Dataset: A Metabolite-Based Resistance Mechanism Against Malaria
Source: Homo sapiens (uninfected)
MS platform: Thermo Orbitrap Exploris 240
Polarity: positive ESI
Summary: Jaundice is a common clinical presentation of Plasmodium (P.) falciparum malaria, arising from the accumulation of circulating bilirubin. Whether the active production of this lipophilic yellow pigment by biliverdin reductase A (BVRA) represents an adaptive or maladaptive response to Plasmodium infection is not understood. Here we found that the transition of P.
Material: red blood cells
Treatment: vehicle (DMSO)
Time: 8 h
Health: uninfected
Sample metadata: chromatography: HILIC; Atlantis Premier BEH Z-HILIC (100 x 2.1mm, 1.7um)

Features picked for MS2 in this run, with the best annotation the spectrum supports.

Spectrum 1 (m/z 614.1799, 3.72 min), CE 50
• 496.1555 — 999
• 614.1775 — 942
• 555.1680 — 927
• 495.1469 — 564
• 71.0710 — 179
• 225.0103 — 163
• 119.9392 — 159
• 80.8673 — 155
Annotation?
Unknown.

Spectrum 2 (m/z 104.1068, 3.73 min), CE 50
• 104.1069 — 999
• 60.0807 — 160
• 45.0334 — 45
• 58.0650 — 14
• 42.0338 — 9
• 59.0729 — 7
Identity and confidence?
Peaks explained: 60.0807 C3H10N+, 58.0650 C3H8N+, 45.0334 C2H5O+. [M]+ of C5H14NO: Choline, C[N+](C)(C)CCO. Estimated probability 0.95.
Candidates for C5H14NO [M]+, with the chance of each: Choline, C[N+](C)(C)CCO (0.95); other (0.05)

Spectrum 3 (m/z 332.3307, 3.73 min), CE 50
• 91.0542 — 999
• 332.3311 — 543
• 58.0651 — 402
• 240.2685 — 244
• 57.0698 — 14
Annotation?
Fragment formulas: 240.2685 C16H34N+, 91.0542 C7H7+, 58.0651 C3H8N+. [M]+ of C23H42N: Benzyl-dimethyl-tetradecylammonium, CCCCCCCCCCCCCC[N+](C)(C)Cc1ccccc1, or an isomer much like it. Estimated probability 0.97.
Candidates for C23H42N [M]+, with the chance of each: Benzyl-dimethyl-tetradecylammonium, CCCCCCCCCCCCCC[N+](C)(C)Cc1ccccc1 (0.97); other (0.03)

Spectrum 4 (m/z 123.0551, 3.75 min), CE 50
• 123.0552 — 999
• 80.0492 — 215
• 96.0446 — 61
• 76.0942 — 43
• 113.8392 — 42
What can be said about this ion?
Peaks explained: 96.0446 C5H6NO+, 80.0492 C5H6N+. Ion C6H7N2O+, likely [M+H]+ of C6H6N2O; structure open. Estimated probability 0.96.
Candidates for C6H6N2O [M+H]+, with the chance of each: Nicotinamide, NC(=O)c1cccnc1 (0.30); Isonicotinamide, NC(=O)c1ccncc1 (0.30); other (0.40)

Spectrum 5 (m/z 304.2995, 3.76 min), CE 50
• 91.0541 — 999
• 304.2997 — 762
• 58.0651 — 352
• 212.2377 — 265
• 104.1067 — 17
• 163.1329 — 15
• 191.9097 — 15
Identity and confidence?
Main product ions: 212.2377 C14H30N+, 91.0541 C7H7+, 58.0651 C3H8N+. Composition C21H38N+; not identified further. Estimated probability 1.00.

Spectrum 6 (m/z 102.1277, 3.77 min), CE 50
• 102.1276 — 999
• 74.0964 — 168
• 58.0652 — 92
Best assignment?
Fragments: 74.0964 C4H12N+, 58.0652 C3H8N+. Ion C6H16N+, likely [M+H]+ of C6H15N; structure open. Estimated probability 0.91.
Candidates for C6H15N [M+H]+, with the chance of each: Triethylamine, CCN(CC)CC (0.45); other (0.55)

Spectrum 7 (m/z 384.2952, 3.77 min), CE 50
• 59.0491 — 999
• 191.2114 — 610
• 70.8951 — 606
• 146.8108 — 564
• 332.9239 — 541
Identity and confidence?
No confident match or formula.

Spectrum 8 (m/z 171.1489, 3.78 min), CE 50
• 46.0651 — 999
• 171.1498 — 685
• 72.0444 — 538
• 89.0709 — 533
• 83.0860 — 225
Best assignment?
[M+H]+ of C9H18N2O: 3-Cyclohexyl-1,1-dimethylurea, CN(C)C(=O)NC1CCCCC1. Likely class: Organic carbonic acids and derivatives. Estimated probability 0.92.
Candidates for C9H18N2O [M+H]+, with the chance of each: 3-Cyclohexyl-1,1-dimethylurea, CN(C)C(=O)NC1CCCCC1 (0.92); other (0.08)

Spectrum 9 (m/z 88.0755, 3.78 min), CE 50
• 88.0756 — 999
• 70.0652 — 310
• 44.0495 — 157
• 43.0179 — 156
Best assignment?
Ion C4H10NO+, likely [M+H]+ of C4H9NO; structure open. Estimated probability 0.92.
Candidates for C4H9NO [M+H]+, with the chance of each: Dimethylacetamide, CC(=O)N(C)C (0.13); 3-aminobutan-2-one, CC(=O)C(C)N (0.05); other (0.82)

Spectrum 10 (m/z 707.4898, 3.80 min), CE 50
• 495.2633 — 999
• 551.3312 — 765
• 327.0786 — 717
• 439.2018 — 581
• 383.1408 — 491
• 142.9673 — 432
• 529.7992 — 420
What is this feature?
No confident match or formula.

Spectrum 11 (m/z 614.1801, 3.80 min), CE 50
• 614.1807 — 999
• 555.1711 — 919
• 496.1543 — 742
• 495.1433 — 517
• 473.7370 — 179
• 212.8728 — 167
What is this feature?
Not annotated.

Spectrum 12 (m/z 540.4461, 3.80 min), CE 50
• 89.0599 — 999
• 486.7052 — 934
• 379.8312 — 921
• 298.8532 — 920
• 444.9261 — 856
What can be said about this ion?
No confident match or formula.
